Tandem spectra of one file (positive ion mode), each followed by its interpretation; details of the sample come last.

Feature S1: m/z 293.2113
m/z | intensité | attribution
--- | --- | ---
55.055 | 0.401 | C4H7+
67.055 | 0.557 | C5H7+
69.070 | 0.491 | C5H9+
79.055 | 0.429 | C6H7+
81.070 | 1.000 | C6H9+
83.050 | 0.575 | C5H7O+
91.055 | 0.381 | C7H7+
93.070 | 0.567 | C7H9+
95.050 | 0.395 | C6H7O+
95.086 | 0.769 | C7H11+
105.034 | 0.542 | 
105.070 | 0.512 | C8H9+
107.086 | 0.926 | C8H11+
109.065 | 0.340 | C7H9O+
109.101 | 0.413 | C8H13+
119.086 | 0.607 | C9H11+
121.102 | 0.385 | 
133.101 | 0.549 | 
145.101 | 0.337 | 
149.096 | 0.349 | C10H13O+
151.112 | 0.323 | C10H15O+
275.200 | 0.531 | C18H27O2+ (loss of H2O)
Call: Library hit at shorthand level: FA 18:3;O2 | C18H30O4 | [M+H-H2O]+. Compound class: fatty acid. Retention 287 s.

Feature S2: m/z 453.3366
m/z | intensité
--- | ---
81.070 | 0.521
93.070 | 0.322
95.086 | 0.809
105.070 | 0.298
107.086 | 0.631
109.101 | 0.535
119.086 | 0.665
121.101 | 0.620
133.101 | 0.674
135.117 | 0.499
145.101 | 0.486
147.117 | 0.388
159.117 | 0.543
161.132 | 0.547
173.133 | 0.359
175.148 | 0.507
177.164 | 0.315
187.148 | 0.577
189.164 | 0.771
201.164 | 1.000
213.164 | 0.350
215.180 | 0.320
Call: Unknown. Retention 288 s.

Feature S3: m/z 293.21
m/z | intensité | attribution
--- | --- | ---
67.055 | 0.596 | C5H7+
69.071 | 0.474 | C5H9+
79.055 | 0.391 | C6H7+
81.070 | 1.000 | C6H9+
83.086 | 0.374 | C6H11+
91.055 | 0.388 | C7H7+
93.070 | 0.802 | C7H9+
95.050 | 0.408 | C6H7O+
95.086 | 0.871 | C7H11+
105.070 | 0.513 | C8H9+
107.086 | 0.878 | C8H11+
109.065 | 0.381 | C7H9O+
109.102 | 0.485 | C8H13+
119.086 | 0.618 | C9H11+
121.102 | 0.547 | 
131.086 | 0.476 | C10H11+
133.102 | 0.565 | 
137.096 | 0.332 | C9H13O+
145.102 | 0.429 | 
147.117 | 0.553 | 
173.132 | 0.440 | 
275.202 | 0.495 | C18H27O2+ (loss of H2O)
Call: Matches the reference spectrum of FA 18:3;O2: C18H30O4, ion [M+H-H2O]+. Only the carbons, unsaturation and extra oxygens of the chain are known. Retention 290 s.

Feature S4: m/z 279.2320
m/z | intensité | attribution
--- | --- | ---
55.055 | 0.115 | C4H7+
57.071 | 0.125 | C4H9+
67.055 | 0.701 | C5H7+
69.071 | 0.153 | C5H9+
71.086 | 0.319 | C5H11+
81.070 | 1.000 | C6H9+
83.086 | 0.122 | C6H11+
85.102 | 0.308 | C6H13+
91.055 | 0.115 | C7H7+
93.070 | 0.185 | C7H9+
95.086 | 0.863 | C7H11+
99.081 | 0.193 | C6H11O+
107.086 | 0.156 | C8H11+
109.102 | 0.353 | C8H13+
113.096 | 0.254 | C7H13O+
121.101 | 0.157 | 
123.117 | 0.175 | 
133.101 | 0.147 | 
135.117 | 0.130 | 
137.133 | 0.135 | C10H17+
147.117 | 0.176 | 
149.132 | 0.099 | C11H17+
Call: [M+H-H2O]+ of FA 18:2;O, C18H32O3; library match, given at the level the spectrum supports. Retention 291 s.

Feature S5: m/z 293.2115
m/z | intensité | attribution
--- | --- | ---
63.911 | 0.363 | 
67.055 | 0.528 | C5H7+
69.070 | 0.406 | C5H9+
79.055 | 0.331 | C6H7+
81.070 | 0.814 | C6H9+
91.055 | 0.367 | C7H7+
93.070 | 0.546 | C7H9+
95.050 | 0.328 | C6H7O+
95.086 | 0.579 | C7H11+
105.070 | 0.464 | C8H9+
107.086 | 0.685 | C8H11+
109.101 | 0.346 | C8H13+
119.086 | 0.390 | C9H11+
121.101 | 0.476 | 
131.086 | 0.334 | C10H11+
133.065 | 0.363 | 
133.101 | 0.380 | 
145.101 | 0.336 | 
147.117 | 0.330 | 
149.096 | 0.325 | C10H13O+
161.060 | 0.360 | 
275.200 | 1.000 | C18H27O2+ (loss of H2O)
Call: FA 18:2;O3, C18H32O5, [M+H-2H2O]+ (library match). Retention 293 s.

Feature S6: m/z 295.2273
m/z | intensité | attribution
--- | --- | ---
55.055 | 0.459 | C4H7+
67.055 | 1.000 | C5H7+
69.070 | 0.630 | C5H9+
71.086 | 0.307 | C5H11+
79.055 | 0.490 | C6H7+
81.070 | 0.928 | C6H9+
83.050 | 0.291 | C5H7O+
83.086 | 0.412 | C6H11+
93.070 | 0.820 | C7H9+
95.050 | 0.291 | C6H7O+
95.086 | 0.873 | C7H11+
97.101 | 0.398 | C7H13+
105.070 | 0.285 | C8H9+
107.086 | 0.659 | C8H11+
109.101 | 0.648 | C8H13+
119.086 | 0.315 | C9H11+
121.101 | 0.440 | 
133.101 | 0.346 | 
135.117 | 0.311 | 
137.096 | 0.353 | C9H13O+
147.117 | 0.280 | 
277.217 | 0.434 | C18H29O2+ (loss of H2O)
Call: C18H30O3, seen as [M+H]+: FA 18:3;O. The places of the oxygens and of any double bond are not determined. Belongs to fatty acid. Retention 295 s.

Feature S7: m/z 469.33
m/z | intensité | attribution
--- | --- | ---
63.906 | 0.403 | 
81.070 | 0.346 | C6H9+
95.086 | 0.610 | C7H11+
105.070 | 0.491 | C8H9+
107.086 | 0.543 | C8H11+
119.086 | 0.884 | C9H11+
121.101 | 0.560 | 
131.086 | 0.366 | C10H11+
133.101 | 0.517 | 
135.117 | 0.409 | 
145.101 | 0.586 | 
147.117 | 0.421 | 
159.117 | 0.805 | 
161.132 | 0.591 | C12H17+
171.116 | 0.359 | C13H15+
173.132 | 0.633 | C13H17+
175.148 | 1.000 | C13H19+
185.133 | 0.379 | 
187.148 | 0.726 | C14H19+
189.163 | 0.539 | C14H21+
199.148 | 0.423 | C15H19+
235.132 | 0.591 | 
Call: C30H44O4, [M+H]+: CC1(C(=O)O)CCC2(C)CCC3(C)C(=C2C1)CC(=O)C1C2(C)CCC(=O)C(C)(C)C2CCC13C or an isomer (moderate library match). Retention 295 s.

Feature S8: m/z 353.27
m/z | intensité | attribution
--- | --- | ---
67.055 | 0.701 | C5H7+
79.055 | 0.335 | C6H7+
81.070 | 1.000 | C6H9+
93.070 | 0.648 | C7H9+
95.086 | 0.857 | C7H11+
105.070 | 0.215 | C8H9+
107.086 | 0.575 | C8H11+
109.101 | 0.542 | C8H13+
119.086 | 0.216 | C9H11+
121.101 | 0.565 | 
123.117 | 0.298 | 
131.086 | 0.278 | C10H11+
133.101 | 0.258 | 
135.117 | 0.511 | 
145.101 | 0.242 | 
147.117 | 0.229 | 
149.132 | 0.360 | C11H17+
159.117 | 0.223 | 
161.132 | 0.180 | C12H17+
163.148 | 0.198 | C12H19+
173.132 | 0.268 | C13H17+
261.221 | 0.473 | C18H29O+ (loss of C3H8O3)
Call: Lipid MG 18:3 (C21H36O4, [M+H]+), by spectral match. Class: monoacylglycerol. Retention 295 s.

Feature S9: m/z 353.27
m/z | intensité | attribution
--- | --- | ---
67.055 | 0.705 | C5H7+
69.071 | 0.164 | C5H9+
79.055 | 0.286 | C6H7+
81.071 | 1.000 | C6H9+
93.070 | 0.682 | C7H9+
95.086 | 0.884 | C7H11+
105.070 | 0.214 | C8H9+
107.086 | 0.560 | C8H11+
109.102 | 0.494 | C8H13+
119.086 | 0.248 | C9H11+
121.102 | 0.578 | 
123.117 | 0.246 | 
131.086 | 0.237 | C10H11+
133.102 | 0.289 | 
135.117 | 0.534 | 
145.102 | 0.224 | 
147.117 | 0.247 | 
149.133 | 0.325 | C11H17+
159.117 | 0.199 | 
161.133 | 0.221 | C12H17+
173.133 | 0.221 | C13H17+
261.222 | 0.476 | C18H29O+ (loss of C3H8O3)
Call: MG 18:3, C21H36O4, [M+H]+ (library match). Retention 299 s.

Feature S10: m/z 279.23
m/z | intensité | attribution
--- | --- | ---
55.055 | 0.086 | C4H7+
57.071 | 0.056 | C4H9+
67.055 | 0.794 | C5H7+
69.070 | 0.143 | C5H9+
79.055 | 0.108 | C6H7+
81.070 | 1.000 | C6H9+
83.086 | 0.076 | C6H11+
93.070 | 0.151 | C7H9+
95.086 | 0.904 | C7H11+
107.086 | 0.152 | C8H11+
109.101 | 0.303 | C8H13+
119.086 | 0.058 | C9H11+
121.101 | 0.147 | 
123.117 | 0.150 | 
131.085 | 0.066 | C10H11+
133.101 | 0.055 | 
135.117 | 0.113 | 
137.132 | 0.092 | C10H17+
147.117 | 0.052 | 
149.023 | 0.064 | 
149.132 | 0.073 | C11H17+
173.132 | 0.066 | 
Call: Lipid FA 18:2;O (C18H32O3, [M+H-H2O]+), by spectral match. Retention 301 s.

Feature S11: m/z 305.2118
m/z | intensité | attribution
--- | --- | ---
55.055 | 0.554 | C4H7+
57.034 | 0.667 | C3H5O+
67.055 | 0.627 | C5H7+
79.055 | 0.565 | C6H7+
81.070 | 1.000 | C6H9+
83.086 | 0.349 | C6H11+
91.055 | 0.477 | C7H7+
93.070 | 0.554 | C7H9+
95.086 | 0.475 | C7H11+
97.102 | 0.565 | C7H13+
105.070 | 0.368 | C8H9+
107.086 | 0.711 | C8H11+
109.065 | 0.501 | C7H9O+
109.102 | 0.357 | C8H13+
117.070 | 0.475 | C9H9+
119.086 | 0.890 | C9H11+
125.096 | 0.487 | C8H13O+
131.086 | 0.516 | C10H11+
135.081 | 0.468 | C9H11O+
145.102 | 0.548 | 
147.081 | 0.802 | C10H11O+
273.185 | 0.361 | C18H25O2+ (loss of CH4O)
Call: Formula only (level 4): C19H28O3, [M+H]+. Retention 302 s.

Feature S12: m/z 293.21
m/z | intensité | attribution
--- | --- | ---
55.055 | 0.417 | C4H7+
67.055 | 0.577 | C5H7+
69.071 | 0.450 | C5H9+
79.055 | 0.400 | C6H7+
81.070 | 1.000 | C6H9+
83.086 | 0.401 | C6H11+
91.055 | 0.349 | C7H7+
93.070 | 0.610 | C7H9+
95.050 | 0.603 | C6H7O+
95.086 | 0.781 | C7H11+
105.070 | 0.544 | C8H9+
107.086 | 0.733 | C8H11+
109.065 | 0.347 | C7H9O+
109.101 | 0.449 | C8H13+
119.086 | 0.417 | C9H11+
121.101 | 0.404 | 
133.101 | 0.502 | 
147.117 | 0.367 | 
149.096 | 0.340 | C10H13O+
151.112 | 0.371 | C10H15O+
275.201 | 0.415 | C18H27O2+ (loss of H2O)
293.211 | 0.600 | C18H29O3+ precursor
Call: [M+H-H2O]+ of FA 18:3;O2, C18H30O4; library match, given at the level the spectrum supports. Retention 302 s.

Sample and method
Sample origin: Euphorbiaceae
Instrument: Q-Exactive Plus
Preparation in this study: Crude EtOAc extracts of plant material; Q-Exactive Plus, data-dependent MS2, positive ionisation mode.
Material: plant crude extract
Extract: ethyl acetate
Method: Q-Exactive Plus, ddMS2, positive mode
Setting: New Caledonia
Project: New Caledonian Euphorbiaceae part1
